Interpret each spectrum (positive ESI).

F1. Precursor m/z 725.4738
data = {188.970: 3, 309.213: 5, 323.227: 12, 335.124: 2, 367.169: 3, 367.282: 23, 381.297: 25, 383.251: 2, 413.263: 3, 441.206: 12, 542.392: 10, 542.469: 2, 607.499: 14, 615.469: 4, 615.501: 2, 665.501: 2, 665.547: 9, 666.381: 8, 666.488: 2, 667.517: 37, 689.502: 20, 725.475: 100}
Unassigned. Observed at 188 s.

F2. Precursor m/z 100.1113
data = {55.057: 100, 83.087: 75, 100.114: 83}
No annotation. Observed at 209 s.

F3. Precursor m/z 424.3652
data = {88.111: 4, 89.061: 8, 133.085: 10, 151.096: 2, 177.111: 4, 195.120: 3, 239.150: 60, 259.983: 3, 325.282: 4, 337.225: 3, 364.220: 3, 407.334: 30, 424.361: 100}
Laureth-5, CCCCCCCCCCCCOCCOCCOCCOCCOCCO or a close isomer (C22H46O6, [M+NH4]+). Class: Organooxygen compounds. Observed at 210 s.
Assigned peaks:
  151.096: C6H15O4+
  239.150: C10H23O6+
  407.334: C22H47O6+ (NH3 lost)
  424.361: precursor
Ranked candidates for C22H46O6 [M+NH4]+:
  Laureth-5, CCCCCCCCCCCCOCCOCCOCCOCCOCCO: 38%
  CCCCCCCCCCC(C)OCCOCCOCCOCCOCCO: 4%
  not listed: 58%

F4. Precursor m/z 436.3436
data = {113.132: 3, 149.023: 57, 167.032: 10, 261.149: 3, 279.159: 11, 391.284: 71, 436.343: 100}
Ion C26H46NO4+, likely [M+NH4]+ of C26H42O4; structure open. Class: Benzene and substituted derivatives. Observed at 211 s.
Assigned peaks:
  113.132: C8H17+
  149.023: C8H5O3+
  279.159: C16H23O4+
  391.284: C24H39O4+ (C2H7N lost)
  436.343: precursor

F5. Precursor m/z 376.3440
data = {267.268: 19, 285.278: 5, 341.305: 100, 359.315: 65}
Ion C21H46NO4+, likely [M+NH4]+ of C21H42O4; structure open. Class: Glycerolipids. Observed at 221 s.
Assigned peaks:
  267.268: C18H35O+
  285.278: C18H37O2+ (C3H9NO2 lost)
  341.305: C21H41O3+ (H2O + NH3 lost)
  359.315: C21H43O4+ (NH3 lost)

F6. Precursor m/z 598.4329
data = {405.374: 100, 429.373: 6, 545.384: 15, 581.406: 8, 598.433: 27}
Ion C33H60NO8+, likely [M+NH4]+ of C33H56O8; structure open. Observed at 226 s.
Assigned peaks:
  405.374: C27H49O2+
  429.373: C29H49O2+
  545.384: C33H53O6+ (2 H2O + NH3 lost)
  581.406: C33H57O8+ (NH3 lost)
  598.433: precursor
Ranked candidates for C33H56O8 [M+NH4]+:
  CCCCCCCCCCCCCCCCCCCCCc1cc(O)cc(OC2OC(C(=O)O)C(O)C(O)C2O)c1 (in silico): 21%
  not listed: 79%

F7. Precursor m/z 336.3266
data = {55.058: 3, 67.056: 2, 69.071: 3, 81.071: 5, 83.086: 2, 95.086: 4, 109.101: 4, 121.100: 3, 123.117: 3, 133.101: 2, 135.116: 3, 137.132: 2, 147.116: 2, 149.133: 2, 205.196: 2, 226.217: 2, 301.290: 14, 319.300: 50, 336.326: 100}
Composition C22H42NO+; not identified further. Observed at 230 s.
Assigned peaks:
  83.086: C6H11+
  95.086: C7H11+
  109.101: C8H13+
  121.100: C9H13+
  123.117: C9H15+
  133.101: C10H13+
  135.116: C10H15+
  137.132: C10H17+
  147.116: C11H15+
  149.133: C11H17+
  205.196: C15H25+
  226.217: C14H28NO+
  301.290: C22H37+ (H2O + NH3 lost)
  319.300: C22H39O+ (NH3 lost)
  336.326: precursor

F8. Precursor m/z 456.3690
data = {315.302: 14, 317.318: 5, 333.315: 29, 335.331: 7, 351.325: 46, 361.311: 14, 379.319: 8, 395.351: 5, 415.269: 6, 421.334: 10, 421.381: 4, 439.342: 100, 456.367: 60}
Ion C26H50NO5+, likely [M+NH4]+ of C26H46O5; structure open. Observed at 234 s.
Assigned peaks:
  317.318: C23H41+
  333.315: C23H41O+
  335.331: C23H43O+
  351.325: C23H43O2+
  361.311: C24H41O2+ (C2H9NO3 lost)
  379.319: C24H43O3+ (C2H7NO2 lost)
  395.351: C25H47O3+ (CH3NO2 lost)
  421.334: C26H45O4+ (H2O + NH3 lost)
  439.342: C26H47O5+ (NH3 lost)
  456.367: precursor
Ranked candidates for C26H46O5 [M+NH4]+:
  CCCCCCCCCCCCCCCCCC=C1CC(CO)(COC(C)=O)OC1=O: 46%
  not listed: 54%

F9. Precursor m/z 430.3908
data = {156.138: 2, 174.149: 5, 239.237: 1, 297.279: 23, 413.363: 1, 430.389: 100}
Composition C25H52NO4+; not identified further. Class: Fatty Acyls. Observed at 238 s.
Assigned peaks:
  156.138: C9H18NO+
  174.149: C9H20NO2+
  239.237: C16H31O+
  297.279: C19H37O2+
  413.363: C25H49O4+ (NH3 lost)
  430.389: precursor

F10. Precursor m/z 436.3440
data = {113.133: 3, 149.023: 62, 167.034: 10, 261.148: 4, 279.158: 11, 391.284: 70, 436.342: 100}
Ion C26H46NO4+, likely [M+NH4]+ of C26H42O4; structure open. Class: Benzene and substituted derivatives. Observed at 238 s.
Assigned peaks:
  113.133: C8H17+
  149.023: C8H5O3+
  167.034: C8H7O4+
  279.158: C16H23O4+
  391.284: C24H39O4+ (C2H7N lost)
  436.342: precursor

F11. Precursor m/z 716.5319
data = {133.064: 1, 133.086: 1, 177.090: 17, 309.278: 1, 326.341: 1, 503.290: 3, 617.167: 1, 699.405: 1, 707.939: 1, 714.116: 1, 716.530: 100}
Unknown. Observed at 240 s.

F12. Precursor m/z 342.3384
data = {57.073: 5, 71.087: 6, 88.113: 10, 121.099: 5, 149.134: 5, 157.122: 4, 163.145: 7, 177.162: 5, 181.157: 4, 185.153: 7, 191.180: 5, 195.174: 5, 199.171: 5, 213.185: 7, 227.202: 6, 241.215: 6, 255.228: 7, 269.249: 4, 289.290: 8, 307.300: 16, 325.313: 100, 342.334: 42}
Composition C21H44NO2+; not identified further. Observed at 243 s.
Assigned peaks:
  149.134: C11H17+
  157.122: C9H17O2+
  185.153: C11H21O2+
  199.171: C12H23O2+
  213.185: C13H25O2+
  241.215: C15H29O2+
  269.249: C17H33O2+ (C4H11N lost)
  289.290: C21H37+ (2 H2O + NH3 lost)
  307.300: C21H39O+ (H2O + NH3 lost)
  325.313: C21H41O2+ (NH3 lost)
  342.334: precursor
Ranked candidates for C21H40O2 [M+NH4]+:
  10-[(1R,2S)-2-octylcyclopropyl]decanoic acid, CCCCCCCCC1CC1CCCCCCCCCC(=O)O: 10%
  not listed: 90%

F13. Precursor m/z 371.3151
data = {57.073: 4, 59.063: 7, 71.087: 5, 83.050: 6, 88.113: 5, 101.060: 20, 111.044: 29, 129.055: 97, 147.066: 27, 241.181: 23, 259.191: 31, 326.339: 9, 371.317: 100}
C22H42O4, seen as [M+H]+. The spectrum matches Di(2-ethylhexyl) adipate, CCCCC(CC)COC(=O)CCCCC(=O)OCC(CC)CCCC (MSI level 2). Class: Lipids and lipid-like molecules > Fatty Acyls. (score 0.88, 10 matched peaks). Observed at 251 s.
Assigned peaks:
  71.087: C5H11+
  101.060: C5H9O2+
  111.044: C6H7O2+
  129.055: C6H9O3+
  147.066: C6H11O4+
  241.181: C14H25O3+ (piece *C(=O)CCCCC(=O)OCC(CC)CCCC)
  259.191: C14H27O4+ (piece *OC(=O)CCCCC(=O)OCC(CC)CCCC)
  371.317: precursor

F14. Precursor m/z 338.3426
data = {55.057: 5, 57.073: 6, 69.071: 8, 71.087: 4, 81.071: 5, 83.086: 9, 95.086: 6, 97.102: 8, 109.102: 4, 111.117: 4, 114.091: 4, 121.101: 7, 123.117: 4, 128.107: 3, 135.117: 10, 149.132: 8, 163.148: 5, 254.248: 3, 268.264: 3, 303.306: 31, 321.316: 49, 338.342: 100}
C22H43NO, seen as [M+H]+: FA 22:1 amide. Double-bond position and branching are not determined. Compound class: fatty acid amide. Observed at 266 s.
Assigned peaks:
  81.071: C6H9+
  83.086: C6H11+
  95.086: C7H11+
  97.102: C7H13+
  109.102: C8H13+
  111.117: C8H15+
  114.091: C6H12NO+
  121.101: C9H13+
  123.117: C9H15+
  128.107: C7H14NO+
  135.117: C10H15+
  149.132: C11H17+
  163.148: C12H19+
  254.248: C16H32NO+ (C6H12 lost)
  303.306: C22H39+ (H2O + NH3 lost)
  321.316: C22H41O+ (NH3 lost)
  338.342: precursor

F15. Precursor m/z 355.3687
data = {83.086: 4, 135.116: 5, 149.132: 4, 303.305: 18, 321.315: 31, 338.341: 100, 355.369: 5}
Tentative composition C22H47N2O+. Observed at 267 s.
Assigned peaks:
  83.086: C6H11+
  135.116: C10H15+
  149.132: C11H17+
  338.341: C22H44NO+ (NH3 lost)
  355.369: precursor

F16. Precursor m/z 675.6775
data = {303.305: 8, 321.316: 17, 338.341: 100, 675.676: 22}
Composition C44H87N2O2+; not identified further. Class: Fatty Acyls. Observed at 268 s.
Assigned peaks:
  303.305: C22H39+
  321.316: C22H41O+
  338.341: C22H44NO+
  675.676: precursor

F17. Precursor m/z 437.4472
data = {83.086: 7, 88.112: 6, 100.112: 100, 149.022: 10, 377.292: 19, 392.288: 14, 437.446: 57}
Ion C28H57N2O+, likely [M+H]+ of C28H56N2O; structure open. Observed at 269 s.
Assigned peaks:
  83.086: C6H11+
  88.112: C5H14N+
  100.112: C6H14N+
  437.446: precursor

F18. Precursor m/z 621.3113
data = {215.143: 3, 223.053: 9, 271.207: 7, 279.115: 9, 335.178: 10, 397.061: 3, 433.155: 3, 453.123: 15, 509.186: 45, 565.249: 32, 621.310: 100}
Ion C33H51O7P2+, likely [M+H]+ of C33H50O7P2; structure open. Class: Benzene and substituted derivatives. Observed at 276 s.
Assigned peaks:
  215.143: C15H19O+
  223.053: C11H12O3P+
  271.207: C19H27O+
  397.061: C17H19O7P2+
  433.155: C19H31O7P2+
  453.123: C21H27O7P2+
  509.186: C25H35O7P2+
  565.249: C29H43O7P2+ (C4H8 lost)
  621.310: precursor
Ranked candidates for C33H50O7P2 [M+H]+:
  CC(C)(C)c1ccc(OP2OCC3(CO2)COP(=O)(Oc2ccc(C(C)(C)C)cc2C(C)(C)C)OC3)c(C(C)(C)C)c1: 30%
  CC(C)(C)c1ccc(OP2(=O)OCC3(CO2)COP(=O)(c2ccc(C(C)(C)C)cc2C(C)(C)C)OC3)c(C(C)(C)C)c1 (in silico): 4%
  not listed: 66%

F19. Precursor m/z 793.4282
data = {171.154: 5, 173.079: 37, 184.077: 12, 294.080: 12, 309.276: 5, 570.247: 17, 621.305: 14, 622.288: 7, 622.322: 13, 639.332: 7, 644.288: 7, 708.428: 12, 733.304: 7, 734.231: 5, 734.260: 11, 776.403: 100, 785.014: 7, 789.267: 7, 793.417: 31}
Unknown. Observed at 281 s.

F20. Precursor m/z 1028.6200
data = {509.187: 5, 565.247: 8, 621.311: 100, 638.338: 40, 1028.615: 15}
Unassigned. Observed at 283 s.

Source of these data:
Species: Rattus norvegicus
Time: 4 week of age
Sex: Male
Treatment: untrained control
Material: plasma
Strain: high capacity runner (HCR)
Method: RP LC-QTOF
Dataset: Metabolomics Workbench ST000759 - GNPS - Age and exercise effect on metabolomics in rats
